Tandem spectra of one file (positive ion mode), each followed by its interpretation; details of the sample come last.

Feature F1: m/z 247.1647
large (above 20% of base peak): 86.096 [C5H12N+]	116.070 [C5H10NO2+]	134.081 [C5H12NO3+] | small (below 20%): 55.054	56.050	69.034	70.065 [C4H8N+]	72.081 [C4H10N+]	74.060	84.044 [C4H6NO+]	84.081 [C5H10N+]	85.028 [C4H5O2+]	91.054	102.055 [C4H8NO2+]	103.039	120.081	129.102 [C6H13N2O+]	131.001	136.076 [C8H10NO+]	144.065	149.012	201.007	228.967	229.154 [C11H21N2O3+ (H2O lost)]	247.167 [C11H23N2O4+ (precursor)]
Result: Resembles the [M+H]+ spectrum of Leu-Glu (CC(C)CC(N)C(=O)NC(CCC(=O)O)C(=O)O, m/z 261.1445); the precursor differs by +H2 -O. Ion C11H23N2O4+, neutral C11H22N2O4. The link is tentative. Observed at 96 s.

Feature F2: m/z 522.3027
large (above 20% of base peak): 70.065 [C4H8N+]	84.081 [C5H10N+]	86.096 [C5H12N+]	112.087 [C5H10N3+]	183.124 [C8H15N4O+]	522.303 [C24H40N7O6+ (precursor)] | small (below 20%): 56.050 [C3H6N+]	60.056	72.081 [C4H10N+]	74.060 [C3H8NO+]	83.060	84.044 [C4H6NO+]	101.071 [C4H9N2O+]	102.055 [C4H8NO2+]	110.071 [C5H8N3+]	115.086 [C5H11N2O+]	120.080 [C8H10N+]	129.102 [C6H13N2O+]	136.076 [C8H10NO+]	140.082 [C6H10N3O+]	141.102 [C7H13N2O+]	157.108 [C6H13N4O+]	157.133	168.113 [C8H14N3O+]	169.097 [C8H13N2O2+]	211.119 [C9H15N4O2+]	288.154 [C12H22N3O5+]	359.240
Result: Likely formula C24H39N7O6 ([M+H]+, ion C24H40N7O6+). Confidence 0.97. Observed at 124 s.
Candidates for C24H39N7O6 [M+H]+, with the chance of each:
  0.17 CCC(C)C(NC(=O)C(C)NC(=O)C(N)CCCNC(=N)N)C(=O)NC(Cc1ccc(O)cc1)C(=O)O (in silico)
  0.83 none of these

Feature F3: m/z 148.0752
large (above 20% of base peak): 106.065 [C7H8N+ (C2H2O lost)]	148.075 [C9H10NO+ (precursor)] | small (below 20%): 55.018	56.050	56.965	64.927	65.039 [C5H5+ (C4H5NO lost)]	84.044 [C4H6NO+ (C5H4 lost)]	92.049 [C6H6N+ (C3H4O lost)]	92.057	94.065 [C6H8N+ (C3H2O lost)]	102.091	103.054 [C8H7+ (CH3NO lost)]	105.069 [C8H9+ (HNCO lost)]	105.953	106.957	110.060	118.065 [C8H8N+ (CH2O lost)]	120.044 [C7H6NO+ (C2H4 lost)]	120.052	120.081 [C8H10N+ (CO lost)]	123.964	124.968	130.029	130.065 [C9H8N+ (H2O lost)]	130.086	131.049	133.052
Result: Ion formula C9H10NO+; adduct and structure open. Class: Quinolines and derivatives. Confidence 1.00. Observed at 121 s.

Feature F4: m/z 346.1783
large (above 20% of base peak): 70.065 [C4H8N+]	72.081 [C4H10N+]	86.096 [C5H12N+]	169.133 [C9H17N2O+] | small (below 20%): 55.054	56.050 [C3H6N+]	69.070 [C5H9+]	84.044 [C4H6NO+]	84.081 [C5H10N+]	104.053 [C4H10NS+]	110.071	120.081 [C8H10N+]	129.102 [C6H13N2O+]	133.061	144.066	153.102 [C8H13N2O+]	162.076	197.128 [C10H17N2O2+]	199.180 [C11H23N2O+]	201.105 [C9H17N2OS+]	201.123	227.175 [C12H23N2O2+]	229.100 [C10H17N2O2S+]	229.119	249.125	346.179 [C15H28N3O4S+ (precursor)]
Result: Likely formula C15H27N3O4S ([M+H]+, ion C15H28N3O4S+). Confidence 0.95. Observed at 111 s.
Candidates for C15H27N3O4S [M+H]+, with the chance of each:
  0.08 Pro-Val-Met, CSCCC(NC(=O)C(NC(=O)C1CCCN1)C(C)C)C(=O)O
  0.03 Pro-Met-Val, CSCCC(NC(=O)C1CCCN1)C(=O)NC(C(=O)O)C(C)C
  0.89 none of these

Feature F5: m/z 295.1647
large (above 20% of base peak): 86.096 [C5H12N+]	120.081 [C8H10N+]	136.076 [C8H10NO+] | small (below 20%): 55.054	67.054	69.070 [C5H9+]	72.081	81.070	83.085	84.044 [C4H6NO+]	84.081	91.054 [C7H7+]	93.070	95.085	97.101	102.055 [C4H8NO2+]	103.054 [C8H7+]	109.101	119.049	148.060 [C5H10NO4+]	165.054	166.086	182.081 [C9H12NO3+]	245.227	263.236	295.165 [C15H23N2O4+ (precursor)]
Result: Likely formula C15H22N2O4 ([M+H]+, ion C15H23N2O4+). Class: Carboxylic acids and derivatives. Confidence 0.75. Observed at 98 s.
Candidates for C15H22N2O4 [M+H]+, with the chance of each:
  0.14 2-(6-aminohexanoylamino)-3-(4-hydroxyphenyl)propanoic acid, NCCCCCC(=O)NC(Cc1ccc(O)cc1)C(=O)O
  0.13 H-Leu-Tyr-OH, CC(C)CC(N)C(=O)NC(Cc1ccc(O)cc1)C(=O)O
  0.04 Ile-Tyr, CCC(C)C(N)C(=O)NC(Cc1ccc(O)cc1)C(=O)O
  0.69 none of these

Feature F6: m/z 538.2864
large (above 20% of base peak): 70.065 [C4H8N+]	74.060 [C3H8NO+]	84.081 [C5H10N+]	86.096 [C5H12N+]	136.075 [C8H10NO+]	145.097 [C6H13N2O2+]	157.133 [C8H17N2O+]	173.092 [C7H13N2O3+]	185.128 [C9H17N2O2+]	339.202 | small (below 20%): 56.050 [C3H6N+]	72.081 [C4H10N+]	84.044 [C4H6NO+]	101.071 [C4H9N2O+]	110.071 [C5H8N3+]	120.080 [C8H10N+]	127.086 [C6H11N2O+]	129.102 [C6H13N2O+]	155.081 [C7H11N2O2+]	165.054 [C9H9O3+]	182.081 [C9H12NO3+]	253.118 [C12H17N2O4+]	268.165 [C13H22N3O3+]	286.175 [C13H24N3O4+]	311.207 [C15H27N4O3+]	354.165 [C16H24N3O6+]	357.212 [C16H29N4O5+]	520.276 [C25H38N5O7+ (H2O lost)]
Result: Likely formula C25H39N5O8 ([M+H]+, ion C25H40N5O8+). Class: Polypeptides. Confidence 0.98. Observed at 132 s.
Candidates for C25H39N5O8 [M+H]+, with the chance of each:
  0.20 CC(C)CC(N)C(=O)NC(C)C(=O)NC(C(=O)NC(C)C(=O)NC(Cc1ccc(O)cc1)C(=O)O)C(C)O (in silico)
  0.80 none of these

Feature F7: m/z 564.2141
large (above 20% of base peak): 60.045 [C2H6NO+]	70.029 [C3H4NO+]	86.096 [C5H12N+]	87.055 [C3H7N2O+]	88.039 [C3H6NO2+]	115.050 [C4H7N2O2+]	131.081 [C5H11N2O2+]	132.102 [C6H14NO2+]	157.060 [C6H9N2O3+]	175.071 [C6H11N2O4+]	185.056 [C7H9N2O4+]	203.066 [C7H11N2O5+]	231.061 [C8H11N2O6+]	318.092 [C11H16N3O8+]	433.119 [C15H21N4O11+] | small (below 20%): 71.005	84.044 [C4H6NO+]	97.039 [C4H5N2O+]	112.039 [C5H6NO2+]	143.045 [C5H7N2O3+]	167.044	247.129 [C10H19N2O5+]	300.082 [C11H14N3O7+]	344.145 [C14H22N3O7+]	346.089	362.153	415.106	417.016
Result: Likely formula C21H33N5O13 ([M+H]+, ion C21H34N5O13+). Class: Carboxylic acids and derivatives. Confidence 0.99. Observed at 101 s.
Candidates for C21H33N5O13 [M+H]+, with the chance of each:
  0.13 CC(C)CC(NC(=O)C(CC(=O)O)NC(=O)C(CC(=O)O)NC(=O)C(CC(=O)O)NC(=O)C(N)CO)C(=O)O (in silico)
  0.03 CC(C)CC(NC(=O)C(CC(=O)O)NC(=O)C(CO)NC(=O)C(CC(=O)O)NC(=O)C(N)CC(=O)O)C(=O)O (in silico)
  0.84 none of these

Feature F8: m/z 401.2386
large (above 20% of base peak): 70.065 [C4H8N+] | small (below 20%): 60.056	71.049	72.081 [C4H10N+]	74.060 [C3H8NO+]	84.044 [C4H6NO+]	84.081	86.096 [C5H12N+]	110.071 [C5H8N3+]	112.087 [C5H10N3+]	120.080	141.102 [C7H13N2O+]	169.097 [C8H13N2O2+]	183.148 [C10H19N2O+]	215.139 [C10H19N2O3+]	225.170 [C11H21N4O+]	233.149 [C10H21N2O4+]	270.144 [C12H20N3O4+]	288.202	383.227 [C18H31N4O5+ (H2O lost)]	401.237 [C18H33N4O6+ (precursor)]
Result: Likely formula C18H32N4O6 ([M+H]+, ion C18H33N4O6+). Class: Polypeptides. Confidence 0.95. Observed at 115 s.
Candidates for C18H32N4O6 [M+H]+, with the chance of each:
  0.12 CC(C)CC(NC(=O)C1CCCN1C(=O)C(C)N)C(=O)NC(C(=O)O)C(C)O (in silico)
  0.88 none of these

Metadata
Sample origin: Mus musculus
Acquired on: Q Exactive
Preparation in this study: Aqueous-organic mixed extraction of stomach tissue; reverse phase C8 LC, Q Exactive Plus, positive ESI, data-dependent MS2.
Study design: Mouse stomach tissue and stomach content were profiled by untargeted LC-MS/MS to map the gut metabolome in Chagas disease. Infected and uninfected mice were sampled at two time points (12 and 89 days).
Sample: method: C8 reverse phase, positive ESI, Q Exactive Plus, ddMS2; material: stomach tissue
Dataset: Mice GIMap Stomach Positive
